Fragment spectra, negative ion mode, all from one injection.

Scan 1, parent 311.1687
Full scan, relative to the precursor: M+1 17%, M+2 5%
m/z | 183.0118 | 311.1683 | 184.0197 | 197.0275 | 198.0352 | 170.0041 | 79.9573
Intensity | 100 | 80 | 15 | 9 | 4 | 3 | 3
annotation | C8H7O3S- loss of C9H20 | C17H27O3S- precursor | C8H8O3S-• | C9H9O3S- loss of C8H18 | - | - | -
Annotation: Ion C17H27O3S-, likely [M-H]- of C17H28O3S; structure open. Likely class: Benzene and substituted derivatives. Confidence 0.99. Eluted at 0.8 min. Collision energy 35.
Structure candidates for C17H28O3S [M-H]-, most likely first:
- 4-undecan-3-ylbenzenesulfonic acid, CCCCCCCCC(CC)c1ccc(S(=O)(=O)O)cc1 (0.13)
- 4-undecan-6-ylbenzenesulfonic acid, CCCCCC(CCCCC)c1ccc(S(=O)(=O)O)cc1 (0.11)
- C11-LAS, CCCCCCC(CCCC)c1ccc(S(=O)(=O)O)cc1 (0.07)
- 4-undecan-2-ylbenzenesulfonic acid, CCCCCCCCCC(C)c1ccc(S(=O)(=O)O)cc1 (0.07)
- not listed (0.62)

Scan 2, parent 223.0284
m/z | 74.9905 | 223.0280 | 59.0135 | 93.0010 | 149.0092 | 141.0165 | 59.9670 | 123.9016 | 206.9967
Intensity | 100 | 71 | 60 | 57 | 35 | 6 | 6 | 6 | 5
annotation | C2H3OS- loss of C5H8O5 | C7H11O6S- precursor | C2H3O2- loss of C5H8O4S | C2H5O2S- loss of C5H6O4 | C4H5O6- loss of C3H6S | - | - | - | C6H7O6S- loss of CH4
Annotation: Formula only (level 4): ion C7H11O6S-; adduct uncertain. Eluted at 0.9 min. Collision energy 35.

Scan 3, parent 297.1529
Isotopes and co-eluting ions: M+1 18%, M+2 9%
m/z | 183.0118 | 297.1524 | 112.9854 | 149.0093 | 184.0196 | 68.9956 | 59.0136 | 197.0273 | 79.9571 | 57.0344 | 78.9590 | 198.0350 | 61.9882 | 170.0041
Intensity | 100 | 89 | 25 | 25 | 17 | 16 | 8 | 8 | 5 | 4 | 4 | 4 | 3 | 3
annotation | C8H7O3S- loss of C8H18 | C16H25O3S- precursor | - | - | C8H8O3S-• | - | C2H3O2- | C9H9O3S- loss of C7H16 | - | C3H5O- | - | - | - | -
Annotation: Ion C16H25O3S-, likely [M-H]- of C16H26O3S; structure open. Likely class: Benzene and substituted derivatives. Confidence 0.99. Eluted at 0.7 min. Collision energy 35.

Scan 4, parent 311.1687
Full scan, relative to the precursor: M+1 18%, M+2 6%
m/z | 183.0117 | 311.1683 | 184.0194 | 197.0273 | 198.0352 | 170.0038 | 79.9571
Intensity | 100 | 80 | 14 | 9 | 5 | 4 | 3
annotation | C8H7O3S- loss of C9H20 | C17H27O3S- precursor | C8H8O3S-• | C9H9O3S- loss of C8H18 | - | - | -
Annotation: Ion C17H27O3S-, likely [M-H]- of C17H28O3S; structure open. Likely class: Benzene and substituted derivatives. Confidence 0.99. Eluted at 0.7 min. Collision energy 35.
Structure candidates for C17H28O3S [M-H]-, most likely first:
- 4-undecan-3-ylbenzenesulfonic acid, CCCCCCCCC(CC)c1ccc(S(=O)(=O)O)cc1 (0.13)
- 4-undecan-6-ylbenzenesulfonic acid, CCCCCC(CCCCC)c1ccc(S(=O)(=O)O)cc1 (0.11)
- C11-LAS, CCCCCCC(CCCC)c1ccc(S(=O)(=O)O)cc1 (0.07)
- 4-undecan-2-ylbenzenesulfonic acid, CCCCCCCCCC(C)c1ccc(S(=O)(=O)O)cc1 (0.07)
- not listed (0.62)

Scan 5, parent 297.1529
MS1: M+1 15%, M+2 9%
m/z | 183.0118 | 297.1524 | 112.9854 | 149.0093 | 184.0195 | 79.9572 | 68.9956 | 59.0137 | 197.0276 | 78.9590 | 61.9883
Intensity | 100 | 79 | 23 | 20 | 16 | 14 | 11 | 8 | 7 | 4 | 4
annotation | C8H7O3S- loss of C8H18 | C16H25O3S- precursor | - | - | C8H8O3S-• | - | - | C2H3O2- | C9H9O3S- loss of C7H16 | - | -
Annotation: Ion C16H25O3S-, likely [M-H]- of C16H26O3S; structure open. Likely class: Benzene and substituted derivatives. Confidence 0.99. Eluted at 0.9 min. Collision energy 35.

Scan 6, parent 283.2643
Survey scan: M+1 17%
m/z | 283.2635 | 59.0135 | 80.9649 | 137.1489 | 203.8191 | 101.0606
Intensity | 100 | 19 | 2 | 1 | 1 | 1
annotation | C18H35O2- precursor | C2H3O2- | - | - | - | -
Annotation: Ion C18H35O2-, likely [M-H]- of C18H36O2; structure open. Confidence 0.93. Eluted at 1.0 min. Collision energy 35.
Structure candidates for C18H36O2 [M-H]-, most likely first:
- Palmityl acetate, CCCCCCCCCCCCCCCCOC(C)=O (0.33)
- not listed (0.67)

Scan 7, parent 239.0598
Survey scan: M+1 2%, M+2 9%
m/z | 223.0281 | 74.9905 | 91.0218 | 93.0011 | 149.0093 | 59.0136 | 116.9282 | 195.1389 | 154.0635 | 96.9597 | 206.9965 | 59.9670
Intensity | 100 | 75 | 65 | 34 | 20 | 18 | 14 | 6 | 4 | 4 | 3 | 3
annotation | C7H11O6S- loss of CH4 | C2H3OS- loss of C6H12O5 | C3H7OS- loss of C5H8O5 | C2H5O2S- loss of C6H10O4 | C4H5O6- loss of C4H10S | C2H3O2- loss of C6H12O4S | - | - | - | - | - | -
Annotation: Ion C8H15O6S-; neutral C8H16O6S, RDBE 1; structure open. Eluted at 0.9 min. Collision energy 35.

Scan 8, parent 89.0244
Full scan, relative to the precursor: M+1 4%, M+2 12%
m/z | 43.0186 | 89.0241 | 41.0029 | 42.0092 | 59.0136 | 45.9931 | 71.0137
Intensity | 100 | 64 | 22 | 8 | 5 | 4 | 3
annotation | C2H3O- loss of CH2O2 | C3H5O3- precursor | C2HO- loss of CH4O2 | - | C2H3O2- loss of CH2O | - | -
Annotation: Composition C3H5O3-; not identified further. Confidence 1.00. Eluted at 0.9 min. Collision energy 35.

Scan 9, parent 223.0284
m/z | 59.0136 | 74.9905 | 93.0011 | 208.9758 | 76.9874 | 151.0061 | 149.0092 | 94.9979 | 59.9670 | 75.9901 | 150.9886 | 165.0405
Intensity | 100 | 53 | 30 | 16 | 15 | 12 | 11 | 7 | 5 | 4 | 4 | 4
annotation | C2H3O2- loss of C5H8O4S | C2H3OS- loss of C5H8O5 | C2H5O2S- loss of C5H6O4 | - | CHO4- loss of C6H10O2S | C4H7O4S- loss of C3H4O2 | C4H5O6- loss of C3H6S | CH3O5- loss of C6H8OS | - | - | - | -
Annotation: The ion is best explained as C7H11O6S-. Eluted at 1.0 min. Collision energy 35.

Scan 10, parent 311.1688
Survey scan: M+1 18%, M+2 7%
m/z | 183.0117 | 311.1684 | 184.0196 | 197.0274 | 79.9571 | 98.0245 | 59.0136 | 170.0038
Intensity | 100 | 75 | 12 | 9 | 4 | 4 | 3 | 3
annotation | C8H7O3S- loss of C9H20 | C17H27O3S- precursor | C8H8O3S-• | C9H9O3S- loss of C8H18 | - | - | - | -
Annotation: Ion C17H27O3S-, likely [M-H]- of C17H28O3S; structure open. Likely class: Benzene and substituted derivatives. Confidence 0.99. Eluted at 1.0 min. Collision energy 35.
Structure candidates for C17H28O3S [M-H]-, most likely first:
- 4-undecan-3-ylbenzenesulfonic acid, CCCCCCCCC(CC)c1ccc(S(=O)(=O)O)cc1 (0.13)
- 4-undecan-6-ylbenzenesulfonic acid, CCCCCC(CCCCC)c1ccc(S(=O)(=O)O)cc1 (0.11)
- C11-LAS, CCCCCCC(CCCC)c1ccc(S(=O)(=O)O)cc1 (0.07)
- 4-undecan-2-ylbenzenesulfonic acid, CCCCCCCCCC(C)c1ccc(S(=O)(=O)O)cc1 (0.07)
- not listed (0.62)

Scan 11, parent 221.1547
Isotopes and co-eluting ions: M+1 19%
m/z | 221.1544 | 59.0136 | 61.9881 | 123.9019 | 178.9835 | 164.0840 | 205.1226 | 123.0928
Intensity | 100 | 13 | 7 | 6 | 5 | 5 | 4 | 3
annotation | C14H21O2- precursor | C2H3O2- loss of C12H18 | - | - | - | C10H12O2-• | C13H17O2- loss of CH4 | -
Annotation: Composition C14H21O2-; not identified further. Likely class: Benzene and substituted derivatives. Confidence 1.00. Eluted at 0.7 min. Collision energy 35.

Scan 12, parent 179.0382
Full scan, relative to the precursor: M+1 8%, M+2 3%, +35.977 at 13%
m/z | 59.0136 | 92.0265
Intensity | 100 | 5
annotation | C2H3O2- loss of C4H8O2S | -
Annotation: C6H11O4S- fits the precursor and fragments; [M-H]- of C6H12O4S. Structure not assigned. Eluted at 0.8 min. Collision energy 35.

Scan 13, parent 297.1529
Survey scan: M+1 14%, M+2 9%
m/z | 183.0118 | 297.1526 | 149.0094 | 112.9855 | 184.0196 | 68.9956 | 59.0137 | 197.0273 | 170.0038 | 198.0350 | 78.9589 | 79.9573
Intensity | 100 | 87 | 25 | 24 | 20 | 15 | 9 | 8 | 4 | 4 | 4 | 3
annotation | C8H7O3S- loss of C8H18 | C16H25O3S- precursor | - | - | C8H8O3S-• | - | C2H3O2- | C9H9O3S- loss of C7H16 | - | - | - | -
Annotation: Ion C16H25O3S-, likely [M-H]- of C16H26O3S; structure open. Confidence 0.99. Eluted at 0.8 min. Collision energy 35.

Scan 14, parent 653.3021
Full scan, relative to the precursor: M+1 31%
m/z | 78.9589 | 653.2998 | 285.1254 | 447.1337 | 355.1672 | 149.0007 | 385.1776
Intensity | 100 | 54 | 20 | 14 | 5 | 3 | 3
annotation | O3P- | C33H51O9P2- precursor | C14H22O4P- | C19H29O8P2- | C18H28O5P- | - | -
Annotation: Best ion formula, uncertain: C33H51O9P2-. Confidence 0.64. Eluted at 1.1 min. Collision energy 35.

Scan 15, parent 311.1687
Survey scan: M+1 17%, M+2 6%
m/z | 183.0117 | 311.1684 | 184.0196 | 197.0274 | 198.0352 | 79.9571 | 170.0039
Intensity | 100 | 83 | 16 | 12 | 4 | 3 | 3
annotation | C8H7O3S- loss of C9H20 | C17H27O3S- precursor | C8H8O3S-• | C9H9O3S- loss of C8H18 | - | - | -
Annotation: Ion C17H27O3S-, likely [M-H]- of C17H28O3S; structure open. Confidence 0.99. Eluted at 0.7 min. Collision energy 35.
Structure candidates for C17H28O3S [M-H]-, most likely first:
- 4-undecan-3-ylbenzenesulfonic acid, CCCCCCCCC(CC)c1ccc(S(=O)(=O)O)cc1 (0.13)
- 4-undecan-6-ylbenzenesulfonic acid, CCCCCC(CCCCC)c1ccc(S(=O)(=O)O)cc1 (0.11)
- C11-LAS, CCCCCCC(CCCC)c1ccc(S(=O)(=O)O)cc1 (0.07)
- 4-undecan-2-ylbenzenesulfonic acid, CCCCCCCCCC(C)c1ccc(S(=O)(=O)O)cc1 (0.07)
- not listed (0.62)

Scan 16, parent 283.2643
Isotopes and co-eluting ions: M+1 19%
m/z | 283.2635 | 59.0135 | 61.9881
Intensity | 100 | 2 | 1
annotation | C18H35O2- precursor | C2H3O2- | -
Annotation: Composition C18H35O2-; not identified further. Confidence 1.00. Eluted at 0.7 min. Collision energy 35.

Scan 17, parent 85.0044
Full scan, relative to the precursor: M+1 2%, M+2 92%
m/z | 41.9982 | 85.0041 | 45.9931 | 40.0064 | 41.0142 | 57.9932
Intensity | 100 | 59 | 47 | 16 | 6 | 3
annotation | CNO- loss of HNCO | C2HN2O2- precursor | - | - | - | -
Annotation: Composition C2HN2O2-; not identified further. Confidence 0.92. Eluted at 0.8 min. Collision energy 35.

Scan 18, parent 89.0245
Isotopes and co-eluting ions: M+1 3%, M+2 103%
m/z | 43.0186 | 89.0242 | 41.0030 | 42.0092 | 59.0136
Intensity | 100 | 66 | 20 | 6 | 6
annotation | C2H3O- loss of CH2O2 | C3H5O3- precursor | C2HO- loss of CH4O2 | - | C2H3O2- loss of CH2O
Annotation: Composition C3H5O3-; not identified further. Confidence 1.00. Eluted at 1.0 min. Collision energy 35.

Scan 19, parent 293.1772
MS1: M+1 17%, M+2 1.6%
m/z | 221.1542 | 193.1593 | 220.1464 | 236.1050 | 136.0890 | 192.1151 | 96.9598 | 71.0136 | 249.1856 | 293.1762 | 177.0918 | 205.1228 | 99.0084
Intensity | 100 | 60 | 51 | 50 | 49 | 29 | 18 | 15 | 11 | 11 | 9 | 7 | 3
annotation | C14H21O2- loss of C3H4O2 | C13H21O- loss of C4H4O3 | C14H20O2-• | C13H16O4-• | C9H12O-• | C12H16O2-• | - | C3H3O2- | C16H25O2- loss of CO2 | C17H25O4- precursor | C11H13O2- loss of C6H12O2 | C13H17O2- loss of C4H8O2 | -
Annotation: Level 4: C17H25O4-. Eluted at 1.0 min. Collision energy 35.

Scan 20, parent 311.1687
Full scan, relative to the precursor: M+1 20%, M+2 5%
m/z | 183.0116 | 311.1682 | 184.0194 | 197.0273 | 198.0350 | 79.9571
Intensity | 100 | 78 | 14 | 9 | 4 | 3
annotation | C8H7O3S- loss of C9H20 | C17H27O3S- precursor | C8H8O3S-• | C9H9O3S- loss of C8H18 | - | -
Annotation: Ion C17H27O3S-, likely [M-H]- of C17H28O3S; structure open. Confidence 0.99. Eluted at 0.9 min. Collision energy 35.
Structure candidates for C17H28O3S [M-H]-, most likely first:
- 4-undecan-3-ylbenzenesulfonic acid, CCCCCCCCC(CC)c1ccc(S(=O)(=O)O)cc1 (0.13)
- 4-undecan-6-ylbenzenesulfonic acid, CCCCCC(CCCCC)c1ccc(S(=O)(=O)O)cc1 (0.11)
- C11-LAS, CCCCCCC(CCCC)c1ccc(S(=O)(=O)O)cc1 (0.07)
- 4-undecan-2-ylbenzenesulfonic acid, CCCCCCCCCC(C)c1ccc(S(=O)(=O)O)cc1 (0.07)
- not listed (0.62)

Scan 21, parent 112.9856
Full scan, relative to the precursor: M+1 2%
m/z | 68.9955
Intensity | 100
annotation | CF3- loss of CO2
Annotation: Composition C2F3O2-; not identified further. Likely class: Carboxylic acids and derivatives. May be an in-source fragment. Confidence 1.00. Eluted at 1.1 min. Collision energy 35.

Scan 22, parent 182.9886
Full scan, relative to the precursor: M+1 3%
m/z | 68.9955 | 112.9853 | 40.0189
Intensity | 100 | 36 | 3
annotation | CF3- loss of C2HF3O2 | C2F3O2- loss of CHF3 | -
Annotation: Composition C3HF6O2-; not identified further. Confidence 0.95. Eluted at 0.9 min. Collision energy 35.

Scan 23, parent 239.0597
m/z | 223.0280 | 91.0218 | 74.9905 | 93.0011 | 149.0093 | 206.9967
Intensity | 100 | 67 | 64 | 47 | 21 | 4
annotation | C7H11O6S- loss of CH4 | C3H7OS- loss of C5H8O5 | C2H3OS- loss of C6H12O5 | C2H5O2S- loss of C6H10O4 | C4H5O6- loss of C4H10S | -
Annotation: Formula only (level 4): C8H16O6S, [M-H]-. Eluted at 0.9 min. Collision energy 35.

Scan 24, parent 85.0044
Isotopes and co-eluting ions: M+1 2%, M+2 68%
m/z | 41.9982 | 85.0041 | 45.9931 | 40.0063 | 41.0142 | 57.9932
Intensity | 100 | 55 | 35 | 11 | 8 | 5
annotation | CNO- loss of HNCO | C2HN2O2- precursor | - | - | - | CNO2- loss of HCN
Annotation: Composition C2HN2O2-; not identified further. Confidence 0.92. Eluted at 0.7 min. Collision energy 35.

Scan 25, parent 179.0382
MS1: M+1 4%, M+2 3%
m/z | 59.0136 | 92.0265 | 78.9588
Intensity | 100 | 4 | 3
annotation | C2H3O2- loss of C4H8O2S | - | -
Annotation: Ion C6H11O4S-; neutral C6H12O4S, RDBE 1; structure open. Eluted at 0.8 min. Collision energy 35.

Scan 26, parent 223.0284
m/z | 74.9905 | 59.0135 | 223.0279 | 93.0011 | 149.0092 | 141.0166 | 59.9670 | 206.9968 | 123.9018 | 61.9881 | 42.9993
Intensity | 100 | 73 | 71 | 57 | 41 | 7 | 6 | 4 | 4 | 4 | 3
annotation | C2H3OS- loss of C5H8O5 | C2H3O2- loss of C5H8O4S | C7H11O6S- precursor | C2H5O2S- loss of C5H6O4 | C4H5O6- loss of C3H6S | - | - | C6H7O6S- loss of CH4 | - | - | -
Annotation: Level 4: C7H11O6S-. Eluted at 0.7 min. Collision energy 35.

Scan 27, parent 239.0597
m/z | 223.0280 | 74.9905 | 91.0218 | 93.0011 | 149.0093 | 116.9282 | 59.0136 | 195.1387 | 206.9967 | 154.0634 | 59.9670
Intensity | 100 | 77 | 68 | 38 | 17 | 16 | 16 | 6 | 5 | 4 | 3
annotation | C7H11O6S- loss of CH4 | C2H3OS- loss of C6H12O5 | C3H7OS- loss of C5H8O5 | C2H5O2S- loss of C6H10O4 | C4H5O6- loss of C4H10S | - | C2H3O2- loss of C6H12O4S | - | - | - | -
Annotation: Best formula C8H16O6S as [M-H]-; not identified further. Eluted at 0.8 min. Collision energy 35.

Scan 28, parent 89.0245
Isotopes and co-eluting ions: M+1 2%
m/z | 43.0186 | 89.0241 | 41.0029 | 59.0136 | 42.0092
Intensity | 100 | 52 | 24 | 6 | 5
annotation | C2H3O- loss of CH2O2 | C3H5O3- precursor | C2HO- loss of CH4O2 | C2H3O2- loss of CH2O | -
Annotation: Composition C3H5O3-; not identified further. Confidence 1.00. Eluted at 1.0 min. Collision energy 35.

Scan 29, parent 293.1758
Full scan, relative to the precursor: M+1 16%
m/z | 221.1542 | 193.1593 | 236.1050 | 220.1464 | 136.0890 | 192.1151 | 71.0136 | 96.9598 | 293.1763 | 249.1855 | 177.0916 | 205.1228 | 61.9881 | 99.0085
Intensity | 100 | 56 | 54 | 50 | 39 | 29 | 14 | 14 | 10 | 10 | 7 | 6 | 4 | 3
annotation | C14H21O2- loss of C3H4O2 | C13H21O- loss of C4H4O3 | C13H16O4-• | C14H20O2-• | C9H12O-• | C12H16O2-• | C3H3O2- | - | C17H25O4- precursor | C16H25O2- loss of CO2 | C11H13O2- loss of C6H12O2 | C13H17O2- loss of C4H8O2 | - | -
Annotation: Formula only (level 4): ion C17H25O4-; adduct uncertain. Eluted at 0.8 min. Collision energy 35.

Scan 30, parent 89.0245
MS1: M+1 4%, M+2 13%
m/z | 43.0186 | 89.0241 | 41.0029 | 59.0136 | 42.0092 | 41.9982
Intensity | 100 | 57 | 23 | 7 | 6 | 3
annotation | C2H3O- loss of CH2O2 | C3H5O3- precursor | C2HO- loss of CH4O2 | C2H3O2- loss of CH2O | - | -
Annotation: Composition C3H5O3-; not identified further. Confidence 1.00. Eluted at 0.7 min. Collision energy 35.

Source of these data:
Source: Homo sapiens
Mass spectrometer: Thermo Orbitrap Fusion Lumos Tribrid
Preparation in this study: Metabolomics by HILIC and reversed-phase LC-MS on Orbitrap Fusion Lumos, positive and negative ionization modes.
This injection: treatment: untreated control; health: leukemia, short-term responder to CD19 CAR T therapy; material: CAR-T cells; method: HILIC negative mode; outcome: Short term responders
Study: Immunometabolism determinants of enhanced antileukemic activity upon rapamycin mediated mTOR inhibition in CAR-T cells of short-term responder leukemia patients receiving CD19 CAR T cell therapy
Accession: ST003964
